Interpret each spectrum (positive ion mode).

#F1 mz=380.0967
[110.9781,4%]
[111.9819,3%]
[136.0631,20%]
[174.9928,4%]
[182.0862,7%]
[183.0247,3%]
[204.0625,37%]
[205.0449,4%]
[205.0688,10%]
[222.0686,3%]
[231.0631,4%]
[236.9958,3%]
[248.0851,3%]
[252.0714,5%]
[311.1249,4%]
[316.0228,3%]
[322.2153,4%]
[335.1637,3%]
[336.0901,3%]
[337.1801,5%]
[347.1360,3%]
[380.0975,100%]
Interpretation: No annotation. Elutes at 1.5 min.

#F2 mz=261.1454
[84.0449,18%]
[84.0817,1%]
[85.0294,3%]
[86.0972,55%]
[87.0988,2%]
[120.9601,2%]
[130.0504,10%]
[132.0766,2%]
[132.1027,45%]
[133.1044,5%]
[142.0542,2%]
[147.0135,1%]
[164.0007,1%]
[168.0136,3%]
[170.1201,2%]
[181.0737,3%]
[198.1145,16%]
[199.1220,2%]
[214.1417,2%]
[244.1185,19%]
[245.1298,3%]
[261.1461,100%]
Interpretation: Neutral losses: H3N (ammonia) to 244.1185, C5H7NO3 (pyroglutamic acid) to 132.1027. Diagnostic: 86.0972 leucine/isoleucine immonium. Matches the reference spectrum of gamma-Glutamylleucine. Formula C11H20N2O5, ion [M+H]+, structure CC(C)CC(NC(=O)CCC(N)C(=O)O)C(=O)O. A positional isomer or stereoisomer could give the same spectrum. Elutes at 1.7 min.

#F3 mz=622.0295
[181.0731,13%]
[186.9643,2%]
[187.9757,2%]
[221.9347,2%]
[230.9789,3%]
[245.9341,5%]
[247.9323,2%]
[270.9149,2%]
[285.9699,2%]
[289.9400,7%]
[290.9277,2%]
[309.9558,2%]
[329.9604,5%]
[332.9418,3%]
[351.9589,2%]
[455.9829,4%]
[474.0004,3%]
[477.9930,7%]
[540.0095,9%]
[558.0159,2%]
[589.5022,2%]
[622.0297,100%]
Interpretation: Unassigned. Elutes at 1.7 min.

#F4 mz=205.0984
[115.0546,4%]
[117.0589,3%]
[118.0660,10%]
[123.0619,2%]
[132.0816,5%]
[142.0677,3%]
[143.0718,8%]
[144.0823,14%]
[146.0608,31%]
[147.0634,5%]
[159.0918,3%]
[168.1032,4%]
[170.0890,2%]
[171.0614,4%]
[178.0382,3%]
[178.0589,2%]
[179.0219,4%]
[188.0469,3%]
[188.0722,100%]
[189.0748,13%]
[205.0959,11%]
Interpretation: Neutral losses: H3N (ammonia) to 188.0722. Level 3: C11H12N2O2 | [M+H]+ | Tryptophan or isomer | NC(Cc1c[nH]c2ccccc12)C(=O)O Alternative with the same formula: O=C(O)CNCc1c[nH]c2ccccc12. Elutes at 1.7 min.

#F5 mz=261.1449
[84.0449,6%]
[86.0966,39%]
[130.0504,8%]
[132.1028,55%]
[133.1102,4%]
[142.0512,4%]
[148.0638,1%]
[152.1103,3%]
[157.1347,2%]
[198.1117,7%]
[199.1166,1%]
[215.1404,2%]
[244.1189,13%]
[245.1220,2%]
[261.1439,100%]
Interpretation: Assigned ions: 244.1189 C11H18NO5+, 142.0512 C6H8NO3+, 132.1028 C6H14NO2+, 130.0504 C5H8NO3+, 86.0966 C5H12N+, 84.0449 C4H6NO+. C11H20N2O5, seen as [M+H]+. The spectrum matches gamma-Glutamylleucine, CC(C)CC(NC(=O)CCC(N)C(=O)O)C(=O)O (MSI level 2). Isomers are not excluded. Elutes at 1.7 min.

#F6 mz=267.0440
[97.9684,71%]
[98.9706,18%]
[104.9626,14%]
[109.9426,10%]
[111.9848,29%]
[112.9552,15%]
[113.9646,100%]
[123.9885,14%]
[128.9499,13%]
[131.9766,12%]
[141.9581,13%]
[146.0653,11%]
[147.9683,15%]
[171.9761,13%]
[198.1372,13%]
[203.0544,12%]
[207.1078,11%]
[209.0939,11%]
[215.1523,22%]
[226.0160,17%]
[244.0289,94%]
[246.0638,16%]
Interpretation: Unknown. Elutes at 1.7 min.

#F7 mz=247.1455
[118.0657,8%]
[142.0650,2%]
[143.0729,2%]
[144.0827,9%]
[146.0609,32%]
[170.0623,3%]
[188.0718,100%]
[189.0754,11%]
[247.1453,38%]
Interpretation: Assigned ions: 188.0718 C11H10NO2+, 146.0609 C9H8NO+, 144.0827 C10H10N+, 118.0657 C8H8N+. The ion is C14H19N2O2+. (p = 1.00). Elutes at 1.8 min.

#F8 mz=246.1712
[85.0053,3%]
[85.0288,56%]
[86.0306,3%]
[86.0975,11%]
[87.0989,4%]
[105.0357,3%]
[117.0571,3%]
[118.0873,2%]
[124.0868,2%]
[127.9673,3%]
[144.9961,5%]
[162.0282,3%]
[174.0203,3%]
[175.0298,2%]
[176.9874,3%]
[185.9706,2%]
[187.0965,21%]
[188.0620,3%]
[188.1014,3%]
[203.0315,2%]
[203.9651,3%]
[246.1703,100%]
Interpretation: Assigned ions: 187.0965 C9H15O4+, 85.0288 C4H5O2+. The ion is C12H24NO4+. (p = 0.99). Elutes at 1.9 min.

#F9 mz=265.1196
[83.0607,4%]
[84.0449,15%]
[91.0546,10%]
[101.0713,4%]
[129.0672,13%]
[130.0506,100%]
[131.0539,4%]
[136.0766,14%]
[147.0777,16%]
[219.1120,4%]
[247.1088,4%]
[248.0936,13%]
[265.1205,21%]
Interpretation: [M+H]+, C13H16N2O4, NC(=O)CCC(NC(=O)Cc1ccccc1)C(=O)O, Phenylacetylglutamine [level 2]. Elutes at 1.9 min.

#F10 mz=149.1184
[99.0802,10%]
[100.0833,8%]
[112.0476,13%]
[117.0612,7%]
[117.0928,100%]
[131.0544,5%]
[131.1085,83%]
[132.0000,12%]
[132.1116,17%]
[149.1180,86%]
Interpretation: Peaks explained: 131.1085 C7H15O2+, 117.0928 C6H13O2+, 99.0802 C6H11O+. Likely formula C7H16O3 ([M+H]+, ion C7H17O3+). (p = 0.96). Elutes at 1.9 min.

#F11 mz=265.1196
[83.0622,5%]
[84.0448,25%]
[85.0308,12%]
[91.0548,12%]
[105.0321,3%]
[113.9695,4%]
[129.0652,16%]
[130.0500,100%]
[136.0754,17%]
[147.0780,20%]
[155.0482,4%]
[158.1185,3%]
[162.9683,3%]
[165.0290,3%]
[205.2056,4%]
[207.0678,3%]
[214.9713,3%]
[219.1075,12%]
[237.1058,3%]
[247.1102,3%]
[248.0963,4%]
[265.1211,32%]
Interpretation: Main product ions: 147.0780 C5H11N2O3+, 136.0754 C8H10NO+, 130.0500 C5H8NO3+, 84.0448 C4H6NO+. Phenylacetylglutamine, NC(=O)CCC(NC(=O)Cc1ccccc1)C(=O)O; C13H16N2O4, [M+H]+. No standard was run. (p = 0.92). Elutes at 2.0 min.
Ranked candidates for C13H16N2O4 [M+H]+: 0.92 Phenylacetylglutamine, NC(=O)CCC(NC(=O)Cc1ccccc1)C(=O)O; 0.08 none of these

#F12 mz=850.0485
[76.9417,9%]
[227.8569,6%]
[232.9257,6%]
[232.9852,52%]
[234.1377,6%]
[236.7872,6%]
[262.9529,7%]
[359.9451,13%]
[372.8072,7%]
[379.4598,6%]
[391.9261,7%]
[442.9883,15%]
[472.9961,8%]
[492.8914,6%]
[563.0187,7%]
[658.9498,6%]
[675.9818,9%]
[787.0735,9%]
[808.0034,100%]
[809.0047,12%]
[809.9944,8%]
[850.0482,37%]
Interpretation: Not annotated. Elutes at 2.1 min.

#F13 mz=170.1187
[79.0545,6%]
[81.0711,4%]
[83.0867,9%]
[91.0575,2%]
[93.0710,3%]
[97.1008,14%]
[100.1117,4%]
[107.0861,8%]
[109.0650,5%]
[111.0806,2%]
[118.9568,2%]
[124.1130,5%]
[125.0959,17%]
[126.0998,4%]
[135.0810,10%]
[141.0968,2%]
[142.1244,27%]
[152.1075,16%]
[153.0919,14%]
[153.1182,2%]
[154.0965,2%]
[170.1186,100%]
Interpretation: Fragment formulas: 153.0919 C9H13O2+, 152.1075 C9H14NO+, 142.1244 C8H16NO+, 135.0810 C9H11O+, 125.0959 C8H13O+, 97.1008 C7H13+. The ion is C9H16NO2+. (p = 0.99). Elutes at 2.3 min.

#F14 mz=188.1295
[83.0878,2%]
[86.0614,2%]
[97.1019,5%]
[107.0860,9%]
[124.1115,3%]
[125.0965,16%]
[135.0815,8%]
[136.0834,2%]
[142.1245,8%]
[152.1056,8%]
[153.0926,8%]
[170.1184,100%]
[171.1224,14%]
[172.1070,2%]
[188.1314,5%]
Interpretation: Peaks explained: 170.1184 C9H16NO2+, 142.1245 C8H16NO+, 125.0965 C8H13O+, 107.0860 C8H11+. Level 3: related to the [M+H]+ ion of Azelaic acid, O=C(O)CCCCCCCC(=O)O, with +HN -O (-0.9840 Da). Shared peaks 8, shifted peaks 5. Formula C9H17NO3, [M+H]+. Probably O replaced by NH (such as acid to amide); the site is not known. The formula is firmer than the structure. Elutes at 2.3 min.

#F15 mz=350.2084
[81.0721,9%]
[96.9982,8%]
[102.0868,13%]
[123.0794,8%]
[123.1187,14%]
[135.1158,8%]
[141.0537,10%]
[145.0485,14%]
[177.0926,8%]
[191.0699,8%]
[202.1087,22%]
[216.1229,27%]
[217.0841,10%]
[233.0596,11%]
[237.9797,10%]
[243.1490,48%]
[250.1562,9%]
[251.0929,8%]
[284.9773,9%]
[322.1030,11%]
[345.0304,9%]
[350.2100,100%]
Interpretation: No confident match or formula. Elutes at 2.5 min.

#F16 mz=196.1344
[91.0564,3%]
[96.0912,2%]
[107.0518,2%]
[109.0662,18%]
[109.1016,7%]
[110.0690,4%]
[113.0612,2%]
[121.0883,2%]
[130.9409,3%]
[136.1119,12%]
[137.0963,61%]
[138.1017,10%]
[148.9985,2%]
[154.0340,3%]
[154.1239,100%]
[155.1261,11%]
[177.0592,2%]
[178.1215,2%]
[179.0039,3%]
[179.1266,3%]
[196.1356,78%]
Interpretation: Fragments: 154.1239 C9H16NO+, 137.0963 C9H13O+. The ion is C11H18NO2+. (p = 1.00). Elutes at 2.6 min.

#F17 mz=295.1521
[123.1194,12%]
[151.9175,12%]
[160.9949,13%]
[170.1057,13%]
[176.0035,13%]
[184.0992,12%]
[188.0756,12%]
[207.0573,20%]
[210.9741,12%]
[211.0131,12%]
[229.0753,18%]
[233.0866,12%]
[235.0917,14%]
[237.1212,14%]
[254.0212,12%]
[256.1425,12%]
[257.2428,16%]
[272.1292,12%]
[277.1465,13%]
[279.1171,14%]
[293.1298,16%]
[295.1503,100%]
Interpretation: No annotation. Elutes at 2.7 min.

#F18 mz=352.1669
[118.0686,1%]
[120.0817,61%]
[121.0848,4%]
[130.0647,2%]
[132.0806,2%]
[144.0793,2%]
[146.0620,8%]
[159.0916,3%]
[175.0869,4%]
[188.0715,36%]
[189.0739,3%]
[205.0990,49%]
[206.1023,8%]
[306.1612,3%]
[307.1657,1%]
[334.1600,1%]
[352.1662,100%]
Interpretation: Assigned ions: 205.0990 C11H13N2O2+, 188.0715 C11H10NO2+, 120.0817 C8H10N+. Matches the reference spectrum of H-phe-trp-oh. Formula C20H21N3O3, ion [M+H]+, structure c12ccccc1c(CC(NC(=O)C(N)Cc1ccccc1)C(=O)O)c[nH]2. Elutes at 2.7 min.

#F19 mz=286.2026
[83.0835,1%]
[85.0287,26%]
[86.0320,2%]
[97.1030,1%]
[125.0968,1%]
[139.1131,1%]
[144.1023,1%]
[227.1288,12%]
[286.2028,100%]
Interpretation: Peaks explained: 227.1288 C12H19O4+, 139.1131 C9H15O+, 85.0287 C4H5O2+. The ion is C15H28NO4+. Class: Fatty Acyls. (p = 1.00). Elutes at 3.1 min.

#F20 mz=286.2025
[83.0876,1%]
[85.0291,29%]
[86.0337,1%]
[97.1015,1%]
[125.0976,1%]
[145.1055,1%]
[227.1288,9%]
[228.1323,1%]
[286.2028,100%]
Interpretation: Assigned ions: 227.1288 C12H19O4+, 97.1015 C7H13+, 85.0291 C4H5O2+. The ion is C15H28NO4+. (p = 1.00). Elutes at 3.1 min.

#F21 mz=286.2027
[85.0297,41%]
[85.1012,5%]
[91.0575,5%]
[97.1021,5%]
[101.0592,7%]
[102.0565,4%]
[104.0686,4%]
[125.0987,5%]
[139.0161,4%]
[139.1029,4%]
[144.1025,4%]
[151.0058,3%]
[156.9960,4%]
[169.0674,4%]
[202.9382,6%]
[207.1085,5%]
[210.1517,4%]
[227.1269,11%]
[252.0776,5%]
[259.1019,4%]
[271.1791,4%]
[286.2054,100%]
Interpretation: Assigned ions: 101.0592 C5H9O2+, 85.0297 C4H5O2+. acylcarnitine; CAR 8:1; C15H27NO4; [M+H]+. Elutes at 3.1 min.

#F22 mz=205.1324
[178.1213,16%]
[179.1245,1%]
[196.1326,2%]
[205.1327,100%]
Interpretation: The ion is C10H18N2NaO+. (p = 0.94). Elutes at 3.2 min.

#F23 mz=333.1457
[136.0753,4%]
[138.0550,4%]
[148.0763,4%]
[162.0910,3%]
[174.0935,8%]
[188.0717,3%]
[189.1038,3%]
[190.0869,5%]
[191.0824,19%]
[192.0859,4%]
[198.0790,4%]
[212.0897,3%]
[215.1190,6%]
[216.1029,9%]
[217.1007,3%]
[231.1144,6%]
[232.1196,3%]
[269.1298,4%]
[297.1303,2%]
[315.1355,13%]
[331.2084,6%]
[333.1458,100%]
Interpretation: Main product ions: 315.1355 C17H19N2O4+, 216.1029 C13H14NO2+, 191.0824 C10H11N2O2+. Likely formula C17H20N2O5 ([M+H]+, ion C17H21N2O5+). (p = 0.86). Elutes at 3.2 min.

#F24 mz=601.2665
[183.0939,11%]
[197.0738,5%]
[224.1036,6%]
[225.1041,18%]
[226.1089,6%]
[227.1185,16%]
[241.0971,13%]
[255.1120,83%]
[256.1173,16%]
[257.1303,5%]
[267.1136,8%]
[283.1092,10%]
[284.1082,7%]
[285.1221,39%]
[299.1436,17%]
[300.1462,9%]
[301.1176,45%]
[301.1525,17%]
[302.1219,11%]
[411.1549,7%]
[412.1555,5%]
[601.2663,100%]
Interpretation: Fragment formulas: 301.1525 C12H21N4O5+, 225.1041 C14H13N2O+. Likely formula C33H36N4O7 ([M+H]+, ion C33H37N4O7+). Class: Tetrapyrroles and derivatives. (p = 0.93). Elutes at 3.2 min.

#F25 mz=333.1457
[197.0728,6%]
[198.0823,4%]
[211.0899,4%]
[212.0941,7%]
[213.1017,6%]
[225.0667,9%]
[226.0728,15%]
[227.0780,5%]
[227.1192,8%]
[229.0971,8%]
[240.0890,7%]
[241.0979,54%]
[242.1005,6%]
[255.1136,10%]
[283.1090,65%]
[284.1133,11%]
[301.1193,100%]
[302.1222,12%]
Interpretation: Peaks explained: 301.1193 C16H17N2O4+, 283.1090 C16H15N2O3+, 241.0979 C14H13N2O2+, 226.0728 C10H12NO5+. Likely formula C17H20N2O5 ([M+H]+, ion C17H21N2O5+). (p = 0.95). Elutes at 3.4 min.

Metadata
Organism: Homo sapiens
Acquired on: maXis 4G
Preparation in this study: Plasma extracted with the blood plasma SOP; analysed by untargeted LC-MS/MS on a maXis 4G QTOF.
Material: blood plasma
Clinical group: healthy
Data set: Nobel twin study blood plasma
Keywords: blood, serum, twins, NAFLD, Cirrhosis
Accession: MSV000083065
